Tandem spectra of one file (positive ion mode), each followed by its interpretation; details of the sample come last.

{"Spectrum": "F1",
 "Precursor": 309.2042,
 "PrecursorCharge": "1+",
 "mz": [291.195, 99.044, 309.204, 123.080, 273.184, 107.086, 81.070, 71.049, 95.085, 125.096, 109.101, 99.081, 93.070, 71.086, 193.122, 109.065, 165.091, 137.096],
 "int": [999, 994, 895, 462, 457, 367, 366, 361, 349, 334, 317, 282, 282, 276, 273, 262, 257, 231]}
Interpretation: Composition C18H29O4+; not identified further. Retention time: 184 s.
Fragment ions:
  309.204 precursor
  291.195 C18H27O3+ (loss of H2O)
  273.184 C18H25O2+ (loss of 2 H2O)
  193.122 C12H17O2+
  165.091 C10H13O2+
  137.096 C9H13O+
  125.096 C8H13O+
  123.080 C8H11O+
  109.101 C8H13+
  109.065 C7H9O+
  107.086 C8H11+
  99.081 C6H11O+
  99.044 C5H7O2+
  95.085 C7H11+
  93.070 C7H9+
  81.070 C6H9+
  71.086 C5H11+
  71.049 C4H7O+

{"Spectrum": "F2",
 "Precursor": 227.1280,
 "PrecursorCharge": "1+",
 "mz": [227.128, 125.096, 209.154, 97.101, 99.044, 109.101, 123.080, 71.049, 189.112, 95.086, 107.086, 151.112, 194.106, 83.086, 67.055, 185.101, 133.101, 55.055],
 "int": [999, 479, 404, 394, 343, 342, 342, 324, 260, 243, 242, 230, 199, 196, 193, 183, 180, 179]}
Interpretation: Composition C12H19O4+; not identified further. May be an in-source fragment. Retention time: 187 s.
Fragment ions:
  227.128 precursor
  189.112 C9H17O4+ (loss of C3H2)
  151.112 C10H15O+ (loss of C2H4O3)
  133.101 C10H13+ (loss of C2H6O4)
  125.096 C8H13O+
  123.080 C8H11O+
  109.101 C8H13+
  107.086 C8H11+
  99.044 C5H7O2+
  97.101 C7H13+
  95.086 C7H11+
  83.086 C6H11+
  71.049 C4H7O+
  67.055 C5H7+
  55.055 C4H7+

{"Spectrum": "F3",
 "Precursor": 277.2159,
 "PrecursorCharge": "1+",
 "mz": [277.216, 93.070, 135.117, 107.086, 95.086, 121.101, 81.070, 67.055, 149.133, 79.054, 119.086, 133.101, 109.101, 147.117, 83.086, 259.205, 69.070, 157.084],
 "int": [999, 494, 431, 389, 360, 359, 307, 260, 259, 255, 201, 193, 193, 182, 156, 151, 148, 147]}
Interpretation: Composition C18H29O2+; not identified further. Retention time: 189 s.
Fragment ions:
  277.216 precursor
  259.205 C18H27O+ (loss of H2O)
  149.133 C11H17+
  147.117 C11H15+
  135.117 C10H15+
  133.101 C10H13+
  121.101 C9H13+
  119.086 C9H11+
  109.101 C8H13+
  107.086 C8H11+
  95.086 C7H11+
  93.070 C7H9+
  83.086 C6H11+
  81.070 C6H9+
  79.054 C6H7+
  69.070 C5H9+
  67.055 C5H7+

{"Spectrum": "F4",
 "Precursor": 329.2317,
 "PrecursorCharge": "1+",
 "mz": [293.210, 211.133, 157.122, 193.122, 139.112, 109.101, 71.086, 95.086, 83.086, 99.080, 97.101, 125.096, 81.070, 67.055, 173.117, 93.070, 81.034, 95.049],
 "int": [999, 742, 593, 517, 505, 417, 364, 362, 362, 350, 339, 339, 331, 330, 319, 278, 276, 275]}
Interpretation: Ion C18H33O5+, likely [M+H]+ of C18H32O5; structure open. Retention time: 191 s.
Fragment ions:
  293.210 C18H29O3+ (loss of 2 H2O)
  211.133 C12H19O3+
  173.117 C9H17O3+
  157.122 C9H17O2+
  139.112 C9H15O+
  125.096 C8H13O+
  109.101 C8H13+
  99.080 C6H11O+
  97.101 C7H13+
  95.086 C7H11+
  95.049 C6H7O+
  93.070 C7H9+
  83.086 C6H11+
  81.070 C6H9+
  81.034 C5H5O+
  71.086 C5H11+
  67.055 C5H7+

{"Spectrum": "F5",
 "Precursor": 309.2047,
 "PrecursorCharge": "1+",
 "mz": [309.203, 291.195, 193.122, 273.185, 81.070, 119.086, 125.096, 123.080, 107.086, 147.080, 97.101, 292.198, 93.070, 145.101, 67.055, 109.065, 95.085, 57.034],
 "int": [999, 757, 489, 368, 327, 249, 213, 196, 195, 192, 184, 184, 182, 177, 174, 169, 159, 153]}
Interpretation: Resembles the [M+H-H2O]+ spectrum of FA 18:3;O2 (m/z 293.2111); the precursor differs by +O. Ion formula C18H29O4+. Treat the relationship as a lead only. Retention time: 196 s.
Fragment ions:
  309.203 precursor
  291.195 C18H27O3+ (loss of H2O)
  193.122 C12H17O2+
  147.080 C10H11O+
  145.101 C11H13+
  125.096 C8H13O+
  123.080 C8H11O+
  119.086 C9H11+
  109.065 C7H9O+
  107.086 C8H11+
  97.101 C7H13+
  95.085 C7H11+
  93.070 C7H9+
  81.070 C6H9+
  67.055 C5H7+
  57.034 C3H5O+

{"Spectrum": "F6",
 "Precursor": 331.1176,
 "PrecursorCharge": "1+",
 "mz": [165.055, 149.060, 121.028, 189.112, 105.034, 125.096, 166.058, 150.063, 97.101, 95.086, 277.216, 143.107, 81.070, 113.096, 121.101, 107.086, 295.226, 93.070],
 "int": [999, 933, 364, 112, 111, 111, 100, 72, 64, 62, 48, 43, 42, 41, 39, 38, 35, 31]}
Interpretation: Ion C18H19O6+, likely [M+H]+ of C18H18O6; structure open. Class: Benzene and substituted derivatives. Retention time: 200 s.
Fragment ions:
  165.055 C9H9O3+
  149.060 C9H9O2+
  125.096 C8H13O+
  121.028 C7H5O2+
  113.096 C7H13O+
  105.034 C7H5O+
  97.101 C7H13+
  95.086 C7H11+
  81.070 C6H9+
Candidates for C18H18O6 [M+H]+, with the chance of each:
  O=C(OCCOCCOC(=O)c1ccc(O)cc1)c1ccccc1 (in silico): 0.15
  O=C(OCCOCCOC(=O)c1ccccc1O)c1ccccc1 (in silico): 0.03
  other: 0.82

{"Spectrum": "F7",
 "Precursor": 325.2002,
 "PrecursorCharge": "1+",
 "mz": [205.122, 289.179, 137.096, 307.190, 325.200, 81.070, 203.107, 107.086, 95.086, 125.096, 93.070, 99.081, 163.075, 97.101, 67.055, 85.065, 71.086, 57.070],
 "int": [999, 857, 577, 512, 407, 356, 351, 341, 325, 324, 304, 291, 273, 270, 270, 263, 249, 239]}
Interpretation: Composition C18H29O5+; not identified further. Retention time: 202 s.
Fragment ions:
  325.200 precursor
  307.190 C18H27O4+ (loss of H2O)
  289.179 C18H25O3+ (loss of 2 H2O)
  205.122 C13H17O2+
  163.075 C10H11O2+
  137.096 C9H13O+
  125.096 C8H13O+
  107.086 C8H11+
  99.081 C6H11O+
  97.101 C7H13+
  95.086 C7H11+
  93.070 C7H9+
  85.065 C5H9O+
  81.070 C6H9+
  71.086 C5H11+
  67.055 C5H7+
  57.070 C4H9+

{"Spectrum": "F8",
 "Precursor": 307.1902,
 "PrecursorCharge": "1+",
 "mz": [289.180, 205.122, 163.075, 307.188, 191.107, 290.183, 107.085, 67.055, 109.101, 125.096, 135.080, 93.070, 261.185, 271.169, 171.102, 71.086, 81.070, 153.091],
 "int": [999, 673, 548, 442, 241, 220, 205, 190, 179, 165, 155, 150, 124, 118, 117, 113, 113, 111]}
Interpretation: Composition C18H27O4+; not identified further. Retention time: 203 s.
Fragment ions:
  307.188 precursor
  289.180 C18H25O3+ (loss of H2O)
  271.169 C18H23O2+ (loss of 2 H2O)
  261.185 C17H25O2+ (loss of CH2O2)
  205.122 C13H17O2+
  191.107 C12H15O2+
  171.102 C9H15O3+
  163.075 C10H11O2+
  153.091 C9H13O2+
  135.080 C9H11O+
  125.096 C8H13O+
  109.101 C8H13+
  107.085 C8H11+
  93.070 C7H9+
  81.070 C6H9+
  71.086 C5H11+
  67.055 C5H7+

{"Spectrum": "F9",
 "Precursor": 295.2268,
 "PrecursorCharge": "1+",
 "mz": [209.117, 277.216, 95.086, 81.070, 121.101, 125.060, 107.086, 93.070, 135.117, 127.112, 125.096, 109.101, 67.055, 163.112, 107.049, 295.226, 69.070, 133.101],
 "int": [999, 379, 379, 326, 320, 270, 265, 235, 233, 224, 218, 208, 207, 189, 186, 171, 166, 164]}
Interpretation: Best ion formula, uncertain: C18H31O3+. Retention time: 203 s.
Fragment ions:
  295.226 precursor
  277.216 C18H29O2+ (loss of H2O)
  209.117 C12H17O3+ (loss of C6H14)
  163.112 C11H15O+
  135.117 C10H15+
  133.101 C10H13+
  127.112 C8H15O+
  125.096 C8H13O+
  125.060 C7H9O2+
  121.101 C9H13+
  109.101 C8H13+
  107.086 C8H11+
  107.049 C7H7O+
  95.086 C7H11+
  93.070 C7H9+
  81.070 C6H9+
  69.070 C5H9+
  67.055 C5H7+

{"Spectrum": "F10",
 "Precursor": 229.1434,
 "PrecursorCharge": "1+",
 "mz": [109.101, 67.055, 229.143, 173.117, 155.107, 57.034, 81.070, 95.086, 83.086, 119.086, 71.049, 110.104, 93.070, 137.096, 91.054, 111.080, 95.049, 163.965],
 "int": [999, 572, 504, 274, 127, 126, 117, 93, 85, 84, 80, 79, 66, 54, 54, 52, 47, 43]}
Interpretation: Ion C12H21O4+, likely [M+H]+ of C12H20O4; structure open. Retention time: 204 s.
Fragment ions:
  229.143 precursor
  173.117 C9H17O3+ (loss of C3H4O)
  155.107 C9H15O2+ (loss of C3H6O2)
  137.096 C9H13O+ (loss of C3H8O3)
  119.086 C9H11+
  111.080 C7H11O+
  109.101 C8H13+
  95.086 C7H11+
  95.049 C6H7O+
  93.070 C7H9+
  91.054 C7H7+
  83.086 C6H11+
  81.070 C6H9+
  71.049 C4H7O+
  67.055 C5H7+
  57.034 C3H5O+

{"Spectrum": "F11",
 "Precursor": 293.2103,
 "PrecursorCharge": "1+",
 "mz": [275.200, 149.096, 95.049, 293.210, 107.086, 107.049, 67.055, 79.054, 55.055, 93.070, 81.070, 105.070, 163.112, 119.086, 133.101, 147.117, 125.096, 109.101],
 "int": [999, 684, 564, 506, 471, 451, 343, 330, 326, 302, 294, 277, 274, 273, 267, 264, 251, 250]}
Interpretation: Composition C18H29O3+; not identified further. Retention time: 207 s.
Fragment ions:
  293.210 precursor
  275.200 C18H27O2+ (loss of H2O)
  163.112 C11H15O+
  149.096 C10H13O+
  147.117 C11H15+
  133.101 C10H13+
  125.096 C8H13O+
  119.086 C9H11+
  109.101 C8H13+
  107.086 C8H11+
  107.049 C7H7O+
  105.070 C8H9+
  95.049 C6H7O+
  93.070 C7H9+
  81.070 C6H9+
  79.054 C6H7+
  67.055 C5H7+
  55.055 C4H7+

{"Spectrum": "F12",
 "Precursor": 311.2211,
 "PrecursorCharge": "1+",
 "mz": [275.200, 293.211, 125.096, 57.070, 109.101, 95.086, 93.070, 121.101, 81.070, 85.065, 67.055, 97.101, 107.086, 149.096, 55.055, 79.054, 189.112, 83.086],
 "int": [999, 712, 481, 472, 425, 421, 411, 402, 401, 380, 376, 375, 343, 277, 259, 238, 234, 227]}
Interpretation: Composition C18H31O4+; not identified further. Class: Fatty Acyls. Retention time: 207 s.
Fragment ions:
  293.211 C18H29O3+ (loss of H2O)
  275.200 C18H27O2+ (loss of 2 H2O)
  189.112 C9H17O4+
  149.096 C10H13O+
  125.096 C8H13O+
  121.101 C9H13+
  109.101 C8H13+
  107.086 C8H11+
  97.101 C7H13+
  95.086 C7H11+
  93.070 C7H9+
  85.065 C5H9O+
  83.086 C6H11+
  81.070 C6H9+
  79.054 C6H7+
  67.055 C5H7+
  57.070 C4H9+
  55.055 C4H7+

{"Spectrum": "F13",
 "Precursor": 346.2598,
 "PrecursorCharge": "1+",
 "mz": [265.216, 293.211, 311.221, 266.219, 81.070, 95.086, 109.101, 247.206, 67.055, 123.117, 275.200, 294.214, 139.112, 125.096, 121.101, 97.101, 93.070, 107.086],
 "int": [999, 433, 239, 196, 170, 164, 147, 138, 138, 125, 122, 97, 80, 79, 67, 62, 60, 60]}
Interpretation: Ion C18H36NO5+, likely [M+NH4]+ of C18H32O5; structure open. Retention time: 209 s.
Fragment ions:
  311.221 C18H31O4+ (loss of H2O + NH3)
  293.211 C18H29O3+ (loss of 2 H2O + NH3)
  275.200 C18H27O2+ (loss of H9NO3)
  265.216 C17H29O2+ (loss of CH7NO3)
  247.206 C17H27O+ (loss of CH9NO4)
  139.112 C9H15O+
  125.096 C8H13O+
  123.117 C9H15+
  121.101 C9H13+
  109.101 C8H13+
  107.086 C8H11+
  97.101 C7H13+
  95.086 C7H11+
  93.070 C7H9+
  81.070 C6H9+
  67.055 C5H7+

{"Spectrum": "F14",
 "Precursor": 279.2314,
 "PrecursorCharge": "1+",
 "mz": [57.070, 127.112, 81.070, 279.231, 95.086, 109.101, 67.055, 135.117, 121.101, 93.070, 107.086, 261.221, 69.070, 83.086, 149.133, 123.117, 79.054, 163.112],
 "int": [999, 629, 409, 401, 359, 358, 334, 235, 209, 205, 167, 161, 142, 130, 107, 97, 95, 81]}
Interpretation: Composition C18H31O2+; not identified further. Retention time: 210 s.
Fragment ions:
  279.231 precursor
  261.221 C18H29O+ (loss of H2O)
  163.112 C11H15O+
  149.133 C11H17+
  135.117 C10H15+
  127.112 C8H15O+
  123.117 C9H15+
  121.101 C9H13+
  109.101 C8H13+
  107.086 C8H11+
  95.086 C7H11+
  93.070 C7H9+
  83.086 C6H11+
  81.070 C6H9+
  79.054 C6H7+
  69.070 C5H9+
  67.055 C5H7+
  57.070 C4H9+

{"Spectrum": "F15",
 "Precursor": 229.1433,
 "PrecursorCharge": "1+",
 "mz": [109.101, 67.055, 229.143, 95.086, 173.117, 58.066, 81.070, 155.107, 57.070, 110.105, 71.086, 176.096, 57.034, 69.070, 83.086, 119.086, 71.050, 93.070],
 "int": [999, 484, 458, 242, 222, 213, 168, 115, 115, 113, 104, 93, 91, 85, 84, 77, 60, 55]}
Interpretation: Ion C12H21O4+, likely [M+H]+ of C12H20O4; structure open. Retention time: 215 s.
Fragment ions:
  229.143 precursor
  173.117 C9H17O3+ (loss of C3H4O)
  155.107 C9H15O2+ (loss of C3H6O2)
  119.086 C9H11+
  109.101 C8H13+
  95.086 C7H11+
  93.070 C7H9+
  83.086 C6H11+
  81.070 C6H9+
  71.086 C5H11+
  71.050 C4H7O+
  69.070 C5H9+
  67.055 C5H7+
  57.070 C4H9+
  57.034 C3H5O+

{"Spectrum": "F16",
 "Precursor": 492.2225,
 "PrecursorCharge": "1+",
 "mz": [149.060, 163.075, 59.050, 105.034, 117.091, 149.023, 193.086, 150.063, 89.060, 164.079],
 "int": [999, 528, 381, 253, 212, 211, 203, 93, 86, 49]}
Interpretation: Ion C25H34NO9+, likely [M+NH4]+ of C25H30O9; structure open. Class: Benzene and substituted derivatives. Retention time: 217 s.
Fragment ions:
  193.086 C11H13O3+
  163.075 C10H11O2+
  149.060 C9H9O2+
  149.023 C8H5O3+
  117.091 C6H13O2+
  105.034 C7H5O+
  89.060 C4H9O2+
  59.050 C3H7O+

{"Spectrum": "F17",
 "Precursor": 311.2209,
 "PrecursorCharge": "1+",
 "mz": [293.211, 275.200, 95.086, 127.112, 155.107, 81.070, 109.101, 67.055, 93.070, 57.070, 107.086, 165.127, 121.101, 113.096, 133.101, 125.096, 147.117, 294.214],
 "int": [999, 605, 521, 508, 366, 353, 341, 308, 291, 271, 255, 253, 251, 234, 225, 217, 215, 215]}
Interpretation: Composition C18H31O4+; not identified further. Retention time: 218 s.
Fragment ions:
  293.211 C18H29O3+ (loss of H2O)
  275.200 C18H27O2+ (loss of 2 H2O)
  165.127 C11H17O+
  155.107 C9H15O2+
  147.117 C11H15+
  133.101 C10H13+
  127.112 C8H15O+
  125.096 C8H13O+
  121.101 C9H13+
  113.096 C7H13O+
  109.101 C8H13+
  107.086 C8H11+
  95.086 C7H11+
  93.070 C7H9+
  81.070 C6H9+
  67.055 C5H7+
  57.070 C4H9+

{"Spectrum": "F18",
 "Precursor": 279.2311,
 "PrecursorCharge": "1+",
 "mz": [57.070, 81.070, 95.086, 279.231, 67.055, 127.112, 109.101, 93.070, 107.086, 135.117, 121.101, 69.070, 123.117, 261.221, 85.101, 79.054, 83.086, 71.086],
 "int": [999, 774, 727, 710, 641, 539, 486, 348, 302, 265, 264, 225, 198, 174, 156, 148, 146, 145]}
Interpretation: Composition C18H31O2+; not identified further. Retention time: 221 s.
Fragment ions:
  279.231 precursor
  261.221 C18H29O+ (loss of H2O)
  135.117 C10H15+
  127.112 C8H15O+
  123.117 C9H15+
  121.101 C9H13+
  109.101 C8H13+
  107.086 C8H11+
  95.086 C7H11+
  93.070 C7H9+
  85.101 C6H13+
  83.086 C6H11+
  81.070 C6H9+
  79.054 C6H7+
  71.086 C5H11+
  69.070 C5H9+
  67.055 C5H7+
  57.070 C4H9+

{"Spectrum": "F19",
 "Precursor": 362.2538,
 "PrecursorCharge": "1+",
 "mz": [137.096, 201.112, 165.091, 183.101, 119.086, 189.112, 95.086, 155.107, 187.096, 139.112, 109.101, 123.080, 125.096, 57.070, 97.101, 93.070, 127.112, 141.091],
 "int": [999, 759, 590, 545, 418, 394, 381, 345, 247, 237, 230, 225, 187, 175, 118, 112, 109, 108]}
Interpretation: Ion C18H36NO6+, likely [M+NH4]+ of C18H32O6; structure open. Class: Fatty Acyls. Retention time: 226 s.
Fragment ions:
  201.112 C10H17O4+
  189.112 C9H17O4+
  187.096 C9H15O4+
  183.101 C10H15O3+
  165.091 C10H13O2+
  155.107 C9H15O2+
  141.091 C8H13O2+
  139.112 C9H15O+
  137.096 C9H13O+
  127.112 C8H15O+
  125.096 C8H13O+
  123.080 C8H11O+
  119.086 C9H11+
  109.101 C8H13+
  97.101 C7H13+
  95.086 C7H11+
  93.070 C7H9+
  57.070 C4H9+

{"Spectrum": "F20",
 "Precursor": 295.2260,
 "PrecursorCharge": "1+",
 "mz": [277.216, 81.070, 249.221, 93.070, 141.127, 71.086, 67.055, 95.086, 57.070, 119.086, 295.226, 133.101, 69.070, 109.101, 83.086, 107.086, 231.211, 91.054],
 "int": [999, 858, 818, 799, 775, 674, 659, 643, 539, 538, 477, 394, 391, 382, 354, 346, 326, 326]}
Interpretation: Composition C18H31O3+; not identified further. Retention time: 229 s.
Fragment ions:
  295.226 precursor
  277.216 C18H29O2+ (loss of H2O)
  249.221 C17H29O+ (loss of CH2O2)
  231.211 C17H27+ (loss of CH2O2 + H2O)
  141.127 C9H17O+
  133.101 C10H13+
  119.086 C9H11+
  109.101 C8H13+
  107.086 C8H11+
  95.086 C7H11+
  93.070 C7H9+
  91.054 C7H7+
  83.086 C6H11+
  81.070 C6H9+
  71.086 C5H11+
  69.070 C5H9+
  67.055 C5H7+
  57.070 C4H9+

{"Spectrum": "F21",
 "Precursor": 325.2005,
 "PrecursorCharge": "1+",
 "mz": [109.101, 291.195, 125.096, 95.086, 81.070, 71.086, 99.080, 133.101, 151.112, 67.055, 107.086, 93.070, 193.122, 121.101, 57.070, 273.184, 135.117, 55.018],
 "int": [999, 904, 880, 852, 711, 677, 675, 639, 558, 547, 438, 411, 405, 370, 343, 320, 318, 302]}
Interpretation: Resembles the [M+H-H2O]+ spectrum of FA 18:3;O2 (m/z 293.2111); the precursor differs by +O2. Ion formula C18H29O5+. The link is tentative. Retention time: 229 s.
Fragment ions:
  151.112 C10H15O+
  135.117 C10H15+
  133.101 C10H13+
  125.096 C8H13O+
  121.101 C9H13+
  109.101 C8H13+
  107.086 C8H11+
  95.086 C7H11+
  93.070 C7H9+
  81.070 C6H9+
  67.055 C5H7+
  55.018 C3H3O+

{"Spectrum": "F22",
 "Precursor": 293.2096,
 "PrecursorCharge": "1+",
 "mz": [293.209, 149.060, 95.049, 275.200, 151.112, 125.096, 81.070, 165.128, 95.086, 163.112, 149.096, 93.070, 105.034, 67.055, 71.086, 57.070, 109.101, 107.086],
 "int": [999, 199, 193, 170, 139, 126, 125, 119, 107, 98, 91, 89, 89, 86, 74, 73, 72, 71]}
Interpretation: Composition C18H29O3+; not identified further. Retention time: 235 s.
Fragment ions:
  293.209 precursor
  275.200 C18H27O2+ (loss of H2O)
  165.128 C11H17O+
  163.112 C11H15O+
  151.112 C10H15O+
  149.096 C10H13O+
  149.060 C9H9O2+
  125.096 C8H13O+
  109.101 C8H13+
  107.086 C8H11+
  105.034 C7H5O+
  95.086 C7H11+
  95.049 C6H7O+
  93.070 C7H9+
  81.070 C6H9+
  71.086 C5H11+
  67.055 C5H7+
  57.070 C4H9+

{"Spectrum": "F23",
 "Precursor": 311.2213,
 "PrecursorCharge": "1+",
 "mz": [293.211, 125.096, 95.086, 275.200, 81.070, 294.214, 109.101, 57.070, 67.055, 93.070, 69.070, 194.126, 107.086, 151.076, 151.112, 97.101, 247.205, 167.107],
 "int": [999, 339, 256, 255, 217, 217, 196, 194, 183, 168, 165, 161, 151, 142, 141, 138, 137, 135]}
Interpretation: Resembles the [M+H-H2O]+ spectrum of 8-hydroxy-8-(3-octyloxiran-2-yl)octanoic acid (CCCCCCCCC1OC1C(O)CCCCCCC(=O)O, m/z 297.2424); the precursor differs by +O -H2. That gives C18H31O4+. The link is tentative. Retention time: 235 s.
Fragment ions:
  293.211 C18H29O3+ (loss of H2O)
  275.200 C18H27O2+ (loss of 2 H2O)
  247.205 C17H27O+ (loss of CH2O2 + H2O)
  151.112 C10H15O+
  125.096 C8H13O+
  109.101 C8H13+
  107.086 C8H11+
  97.101 C7H13+
  95.086 C7H11+
  93.070 C7H9+
  81.070 C6H9+
  69.070 C5H9+
  67.055 C5H7+
  57.070 C4H9+

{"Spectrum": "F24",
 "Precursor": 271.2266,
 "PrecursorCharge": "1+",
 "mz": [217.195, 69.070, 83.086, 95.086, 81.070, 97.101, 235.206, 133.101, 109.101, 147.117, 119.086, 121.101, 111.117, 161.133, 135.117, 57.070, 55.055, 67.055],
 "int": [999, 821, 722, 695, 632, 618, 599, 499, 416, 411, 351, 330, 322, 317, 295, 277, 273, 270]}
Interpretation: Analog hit: 16-hydroxypalmitic acid | O=C(O)CCCCCCCCCCCCCCCO | [M+H]+ | delta -2.0157 | -H2. That gives C16H30O3 ([M+H]+). Probably two fewer hydrogens (one more ring or double bond); the site is not known. The formula is firmer than the structure. Retention time: 235 s.
Fragment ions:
  235.206 C16H27O+ (loss of 2 H2O)
  217.195 C16H25+ (loss of 3 H2O)
  147.117 C11H15+
  135.117 C10H15+
  133.101 C10H13+
  121.101 C9H13+
  119.086 C9H11+
  111.117 C8H15+
  109.101 C8H13+
  97.101 C7H13+
  95.086 C7H11+
  83.086 C6H11+
  81.070 C6H9+
  69.070 C5H9+
  67.055 C5H7+
  57.070 C4H9+
  55.055 C4H7+

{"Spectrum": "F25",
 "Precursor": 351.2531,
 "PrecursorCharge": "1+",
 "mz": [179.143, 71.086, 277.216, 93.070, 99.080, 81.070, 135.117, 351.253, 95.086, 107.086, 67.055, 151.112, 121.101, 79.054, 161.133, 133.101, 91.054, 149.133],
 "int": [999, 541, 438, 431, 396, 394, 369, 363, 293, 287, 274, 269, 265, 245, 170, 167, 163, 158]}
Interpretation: Composition C21H35O4+; not identified further. Retention time: 239 s.
Fragment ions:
  351.253 precursor
  277.216 C18H29O2+ (loss of C3H6O2)
  179.143 C12H19O+
  161.133 C12H17+
  151.112 C10H15O+
  149.133 C11H17+
  135.117 C10H15+
  133.101 C10H13+
  121.101 C9H13+
  107.086 C8H11+
  99.080 C6H11O+
  95.086 C7H11+
  93.070 C7H9+
  91.054 C7H7+
  81.070 C6H9+
  79.054 C6H7+
  71.086 C5H11+
  67.055 C5H7+

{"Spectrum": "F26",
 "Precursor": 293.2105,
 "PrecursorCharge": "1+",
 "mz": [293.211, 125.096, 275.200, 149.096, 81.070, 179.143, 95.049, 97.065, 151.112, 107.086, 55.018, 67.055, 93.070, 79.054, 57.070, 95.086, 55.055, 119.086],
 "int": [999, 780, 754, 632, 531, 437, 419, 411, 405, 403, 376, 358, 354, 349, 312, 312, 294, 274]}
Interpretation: Composition C18H29O3+; not identified further. Class: Fatty Acyls. Retention time: 245 s.
Fragment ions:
  293.211 precursor
  275.200 C18H27O2+ (loss of H2O)
  179.143 C12H19O+
  151.112 C10H15O+
  149.096 C10H13O+
  125.096 C8H13O+
  119.086 C9H11+
  107.086 C8H11+
  97.065 C6H9O+
  95.086 C7H11+
  95.049 C6H7O+
  93.070 C7H9+
  81.070 C6H9+
  79.054 C6H7+
  67.055 C5H7+
  57.070 C4H9+
  55.055 C4H7+
  55.018 C3H3O+

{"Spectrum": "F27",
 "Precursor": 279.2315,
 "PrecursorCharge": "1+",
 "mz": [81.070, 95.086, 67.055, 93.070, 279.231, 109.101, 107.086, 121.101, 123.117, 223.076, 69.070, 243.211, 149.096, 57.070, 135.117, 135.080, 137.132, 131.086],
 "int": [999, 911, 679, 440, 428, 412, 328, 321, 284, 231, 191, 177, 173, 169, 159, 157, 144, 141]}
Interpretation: Composition C18H31O2+; not identified further. Class: Fatty Acyls. Retention time: 245 s.
Fragment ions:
  279.231 precursor
  243.211 C18H27+ (loss of 2 H2O)
  149.096 C10H13O+
  137.132 C10H17+
  135.117 C10H15+
  135.080 C9H11O+
  131.086 C10H11+
  123.117 C9H15+
  121.101 C9H13+
  109.101 C8H13+
  107.086 C8H11+
  95.086 C7H11+
  93.070 C7H9+
  81.070 C6H9+
  69.070 C5H9+
  67.055 C5H7+
  57.070 C4H9+

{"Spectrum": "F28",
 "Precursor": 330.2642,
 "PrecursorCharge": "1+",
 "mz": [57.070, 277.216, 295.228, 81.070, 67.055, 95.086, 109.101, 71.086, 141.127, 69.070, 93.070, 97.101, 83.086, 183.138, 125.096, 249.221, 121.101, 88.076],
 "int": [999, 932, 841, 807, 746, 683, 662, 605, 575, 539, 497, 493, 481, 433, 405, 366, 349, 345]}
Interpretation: Composition C18H36NO4+; not identified further. Retention time: 247 s.
Fragment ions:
  295.228 C18H31O3+ (loss of H2O + NH3)
  277.216 C18H29O2+ (loss of 2 H2O + NH3)
  249.221 C17H29O+ (loss of CH7NO3)
  183.138 C11H19O2+
  141.127 C9H17O+
  125.096 C8H13O+
  121.101 C9H13+
  109.101 C8H13+
  97.101 C7H13+
  95.086 C7H11+
  93.070 C7H9+
  83.086 C6H11+
  81.070 C6H9+
  71.086 C5H11+
  69.070 C5H9+
  67.055 C5H7+
  57.070 C4H9+

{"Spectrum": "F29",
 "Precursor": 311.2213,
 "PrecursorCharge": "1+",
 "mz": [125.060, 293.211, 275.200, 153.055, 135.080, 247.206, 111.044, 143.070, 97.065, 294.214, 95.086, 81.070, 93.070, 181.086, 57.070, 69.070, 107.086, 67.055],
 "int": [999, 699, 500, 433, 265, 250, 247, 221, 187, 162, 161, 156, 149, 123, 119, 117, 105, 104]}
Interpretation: Composition C18H31O4+; not identified further. Retention time: 248 s.
Fragment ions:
  293.211 C18H29O3+ (loss of H2O)
  275.200 C18H27O2+ (loss of 2 H2O)
  247.206 C17H27O+ (loss of CH2O2 + H2O)
  181.086 C10H13O3+
  153.055 C8H9O3+
  143.070 C7H11O3+
  135.080 C9H11O+
  125.060 C7H9O2+
  111.044 C6H7O2+
  107.086 C8H11+
  97.065 C6H9O+
  95.086 C7H11+
  93.070 C7H9+
  81.070 C6H9+
  69.070 C5H9+
  67.055 C5H7+
  57.070 C4H9+

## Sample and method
Species: Homo sapiens
Instrument: Q Exactive
Study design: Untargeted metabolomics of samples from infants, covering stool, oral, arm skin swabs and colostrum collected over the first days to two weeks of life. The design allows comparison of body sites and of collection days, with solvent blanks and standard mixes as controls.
Sample metadata: material: oral cavity swab; extract: ethanol-water (9:1); method: C18 reverse phase, positive ESI, Q Exactive; time: day 3
MassIVE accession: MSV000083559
